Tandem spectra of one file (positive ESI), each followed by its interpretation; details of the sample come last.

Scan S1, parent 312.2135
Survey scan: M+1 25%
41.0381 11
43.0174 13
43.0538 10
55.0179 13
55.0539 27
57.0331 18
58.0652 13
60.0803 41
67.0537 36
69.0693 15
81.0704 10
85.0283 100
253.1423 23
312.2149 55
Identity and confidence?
CAR 10:2, C17H29NO4, [M+H]+; acylcarnitine by its class-specific fragments. Eluted at 8.8 min. Energy setting: 20.
Peaks:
  41.0381 C3H5+
  43.0174 C2H3O+
  43.0538 C3H7+
  55.0179 C3H3O+
  55.0539 C4H7+
  57.0331 C3H5O+
  58.0652 C3H8N+
  60.0803 C3H10N+
  67.0537 C5H7+
  69.0693 C5H9+
  85.0283 C4H5O2+
  253.1423 C14H21O4+ loss of C3H9N
  312.2149 precursor

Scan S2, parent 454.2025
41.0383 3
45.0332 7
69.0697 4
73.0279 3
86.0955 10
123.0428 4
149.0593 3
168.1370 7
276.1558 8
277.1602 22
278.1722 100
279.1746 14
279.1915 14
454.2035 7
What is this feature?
C22H32NO9+; most likely C22H31NO9 as [M+H]+. No structure assigned. Class: Organooxygen compounds. Confidence 0.95. Eluted at 8.8 min. Energy setting: 20.
Ranked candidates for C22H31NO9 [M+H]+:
  10% O=C(O)C1OC(Oc2cc(CCCCC(=O)N3CCCCC3)ccc2O)C(O)C(O)C1O (in silico)
  7% O=C(O)C1OC(Oc2ccc(CCCCC(=O)N3CCCCC3)cc2O)C(O)C(O)C1O (in silico)
  83% other
Peaks:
  45.0332 C2H5O+
  69.0697 C5H9+
  86.0955 C5H12N+
  168.1370 C10H18NO+
  278.1722 C16H24NO3+
  454.2035 precursor

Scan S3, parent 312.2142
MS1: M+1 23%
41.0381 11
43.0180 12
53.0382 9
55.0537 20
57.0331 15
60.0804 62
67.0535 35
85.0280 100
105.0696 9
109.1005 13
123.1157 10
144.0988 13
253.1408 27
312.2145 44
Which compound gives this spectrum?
Level 3: CAR 10:2 | C17H29NO4 | [M+H]+. Eluted at 8.8 min. Energy setting: 20.
Peaks:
  41.0381 C3H5+
  43.0180 C2H3O+
  53.0382 C4H5+
  55.0537 C4H7+
  57.0331 C3H5O+
  60.0804 C3H10N+
  67.0535 C5H7+
  85.0280 C4H5O2+
  105.0696 C8H9+
  109.1005 C8H13+
  123.1157 C9H15+
  253.1408 C14H21O4+ loss of C3H9N
  312.2145 precursor

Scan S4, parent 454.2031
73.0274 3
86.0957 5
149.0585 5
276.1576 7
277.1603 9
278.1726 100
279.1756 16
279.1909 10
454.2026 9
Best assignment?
C22H32NO9+; most likely C22H31NO9 as [M+H]+. No structure assigned. Class: Organooxygen compounds. Confidence 0.97. Eluted at 8.8 min. Energy setting: 20.
Ranked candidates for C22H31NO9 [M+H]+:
  10% O=C(O)C1OC(Oc2cc(CCCCC(=O)N3CCCCC3)ccc2O)C(O)C(O)C1O (in silico)
  7% O=C(O)C1OC(Oc2ccc(CCCCC(=O)N3CCCCC3)cc2O)C(O)C(O)C1O (in silico)
  83% other
Peaks:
  86.0957 C5H12N+
  149.0585 C9H9O2+
  276.1576 C16H22NO3+
  278.1726 C16H24NO3+
  454.2026 precursor

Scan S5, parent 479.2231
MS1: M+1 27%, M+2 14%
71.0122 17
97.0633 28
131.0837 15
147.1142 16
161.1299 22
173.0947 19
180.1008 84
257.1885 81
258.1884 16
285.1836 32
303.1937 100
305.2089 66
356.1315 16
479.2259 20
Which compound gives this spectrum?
Ion formula C25H35O9+; adduct and structure open. Confidence 0.92. Eluted at 8.8 min. Energy setting: 20.
Ranked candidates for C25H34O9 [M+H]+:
  25% 4-Hadg, CC12CCC3C(CCC4=C(OC5OC(C(=O)O)C(O)C(O)C5O)C(=O)CCC43C)C1CCC2=O
  75% other
Peaks:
  71.0122 C3H3O2+
  97.0633 C6H9O+
  131.0837 C10H11+
  173.0947 C12H13O+
  257.1885 C18H25O+
  285.1836 C19H25O2+
  303.1937 C19H27O3+
  305.2089 C19H29O3+
  479.2259 precursor

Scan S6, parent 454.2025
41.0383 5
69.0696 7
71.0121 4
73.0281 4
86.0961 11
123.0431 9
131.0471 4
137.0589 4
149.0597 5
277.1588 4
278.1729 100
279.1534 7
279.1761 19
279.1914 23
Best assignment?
C22H32NO9+; most likely C22H31NO9 as [M+H]+. No structure assigned. Class: Organooxygen compounds. Confidence 0.94. Eluted at 8.8 min. Energy setting: 20.
Ranked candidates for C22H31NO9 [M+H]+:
  10% O=C(O)C1OC(Oc2cc(CCCCC(=O)N3CCCCC3)ccc2O)C(O)C(O)C1O (in silico)
  7% O=C(O)C1OC(Oc2ccc(CCCCC(=O)N3CCCCC3)cc2O)C(O)C(O)C1O (in silico)
  83% other
Peaks:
  41.0383 C3H5+
  69.0696 C5H9+
  86.0961 C5H12N+
  123.0431 C7H7O2+
  137.0589 C8H9O2+
  278.1729 C16H24NO3+

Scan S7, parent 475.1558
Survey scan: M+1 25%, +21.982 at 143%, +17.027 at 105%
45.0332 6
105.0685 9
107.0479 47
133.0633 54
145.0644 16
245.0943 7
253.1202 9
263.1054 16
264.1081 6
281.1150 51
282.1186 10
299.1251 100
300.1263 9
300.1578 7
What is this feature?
C24H27O10+; most likely C24H26O10 as [M+H]+. No structure assigned. Class: Lignan glycosides. Confidence 0.94. Eluted at 8.8 min. Energy setting: 20.
Ranked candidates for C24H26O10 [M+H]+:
  36% Enterolactone 3''-glucuronide, O=C1OCC(Cc2cccc(OC3OC(C(=O)O)C(O)C(O)C3O)c2)C1Cc1cccc(O)c1
  32% Enterolactone 3'-glucuronide, O=C1OCC(Cc2cccc(O)c2)C1Cc1cccc(OC2OC(C(=O)O)C(O)C(O)C2O)c1
  32% other
Peaks:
  45.0332 C2H5O+
  105.0685 C8H9+
  107.0479 C7H7O+
  133.0633 C9H9O+
  145.0644 C10H9O+
  245.0943 C18H13O+
  253.1202 C17H17O2+
  263.1054 C18H15O2+
  281.1150 C18H17O3+
  299.1251 C18H19O4+

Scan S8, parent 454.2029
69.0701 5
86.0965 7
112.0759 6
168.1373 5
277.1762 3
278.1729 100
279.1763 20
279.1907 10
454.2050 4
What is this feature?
C22H32NO9+; most likely C22H31NO9 as [M+H]+. No structure assigned. Class: Organooxygen compounds. Confidence 0.94. Eluted at 8.8 min. Energy setting: 20.
Ranked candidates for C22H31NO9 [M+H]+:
  10% O=C(O)C1OC(Oc2cc(CCCCC(=O)N3CCCCC3)ccc2O)C(O)C(O)C1O (in silico)
  7% O=C(O)C1OC(Oc2ccc(CCCCC(=O)N3CCCCC3)cc2O)C(O)C(O)C1O (in silico)
  83% other
Peaks:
  69.0701 C5H9+
  86.0965 C5H12N+
  168.1373 C10H18NO+
  278.1729 C16H24NO3+
  454.2050 precursor

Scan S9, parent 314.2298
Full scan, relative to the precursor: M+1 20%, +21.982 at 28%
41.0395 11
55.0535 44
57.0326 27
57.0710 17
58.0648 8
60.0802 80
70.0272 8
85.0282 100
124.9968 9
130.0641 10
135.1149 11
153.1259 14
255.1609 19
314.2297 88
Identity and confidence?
Ion formula C17H32NO4+; adduct and structure open. Class: Fatty Acyls. Confidence 0.98. Eluted at 8.8 min. Energy setting: 20.
Peaks:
  55.0535 C4H7+
  57.0326 C3H5O+
  58.0648 C3H8N+
  60.0802 C3H10N+
  70.0272 C3H4NO+
  85.0282 C4H5O2+
  130.0641 C9H8N+
  135.1149 C10H15+
  153.1259 C10H17O+
  314.2297 precursor

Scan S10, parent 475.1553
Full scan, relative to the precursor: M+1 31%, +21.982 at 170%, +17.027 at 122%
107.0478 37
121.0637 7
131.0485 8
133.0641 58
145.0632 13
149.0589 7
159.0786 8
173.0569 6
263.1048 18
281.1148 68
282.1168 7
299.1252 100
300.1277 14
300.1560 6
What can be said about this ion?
C24H27O10+; most likely C24H26O10 as [M+H]+. No structure assigned. Class: Lignan glycosides. Confidence 0.95. Eluted at 8.8 min. Energy setting: 20.
Ranked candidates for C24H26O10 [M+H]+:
  36% Enterolactone 3''-glucuronide, O=C1OCC(Cc2cccc(OC3OC(C(=O)O)C(O)C(O)C3O)c2)C1Cc1cccc(O)c1
  32% Enterolactone 3'-glucuronide, O=C1OCC(Cc2cccc(O)c2)C1Cc1cccc(OC2OC(C(=O)O)C(O)C(O)C2O)c1
  32% other
Peaks:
  107.0478 C7H7O+
  121.0637 C8H9O+
  131.0485 C9H7O+
  133.0641 C9H9O+
  145.0632 C10H9O+
  149.0589 C9H9O2+
  159.0786 C11H11O+
  263.1048 C18H15O2+
  281.1148 C18H17O3+
  299.1252 C18H19O4+

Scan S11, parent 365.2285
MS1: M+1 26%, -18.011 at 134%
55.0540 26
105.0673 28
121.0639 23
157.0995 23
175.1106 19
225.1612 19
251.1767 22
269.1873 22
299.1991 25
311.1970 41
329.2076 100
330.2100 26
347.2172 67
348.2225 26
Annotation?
Ion formula C21H33O5+; adduct and structure open. Confidence 1.00. Eluted at 8.8 min. Energy setting: 20.
Ranked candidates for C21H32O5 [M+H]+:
  20% Tetrahydrocortisone, CC12CCC(O)CC1CCC1C2C(=O)CC2(C)C1CCC2(O)C(=O)CO
  10% 5beta-dihydrocortisol, CC12CCC(=O)CC1CCC1C2C(O)CC2(C)C1CCC2(O)C(=O)CO
  5% 20alpha-Dihydrocortisol, CC12CCC(=O)C=C1CCC1C2C(O)CC2(C)C1CCC2(O)C(O)CO
  4% 18-Hydroxy-11-dehydrotetrahydrocorticosterone, CC12CCC(O)CC1CCC1C2C(=O)CC2(CO)C(C(=O)CO)CCC12
  61% other
Peaks:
  55.0540 C4H7+
  121.0639 C8H9O+
  157.0995 C12H13+
  175.1106 C12H15O+
  251.1767 C19H23+
  269.1873 C19H25O+ loss of C2H8O4
  299.1991 C20H27O2+ loss of CH6O3
  329.2076 C21H29O3+ loss of 2 H2O

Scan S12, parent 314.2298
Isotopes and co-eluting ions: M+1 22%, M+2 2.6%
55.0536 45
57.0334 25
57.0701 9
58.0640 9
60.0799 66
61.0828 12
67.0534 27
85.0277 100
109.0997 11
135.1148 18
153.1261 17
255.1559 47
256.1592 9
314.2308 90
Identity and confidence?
Level 3: CAR 10:1 | C17H31NO4 | [M+H]+. Double-bond position and branching are not determined. Eluted at 8.8 min. Energy setting: 20.
Peaks:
  55.0536 C4H7+
  57.0334 C3H5O+
  57.0701 C4H9+
  58.0640 C3H8N+
  60.0799 C3H10N+
  67.0534 C5H7+
  85.0277 C4H5O2+
  109.0997 C8H13+
  153.1261 C10H17O+
  314.2308 precursor

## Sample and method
Organism or sample type: Homo sapiens
MS platform: Bruker TIMS tof MS
Material: urine
Extract: FASP residue (concentrate)
Sample metadata: chromatography: Reversed phase; Bruker Intensity Solo 1.8 C18-2 (2.1 × 100 mm 1.8 μm 90 Å)
Project: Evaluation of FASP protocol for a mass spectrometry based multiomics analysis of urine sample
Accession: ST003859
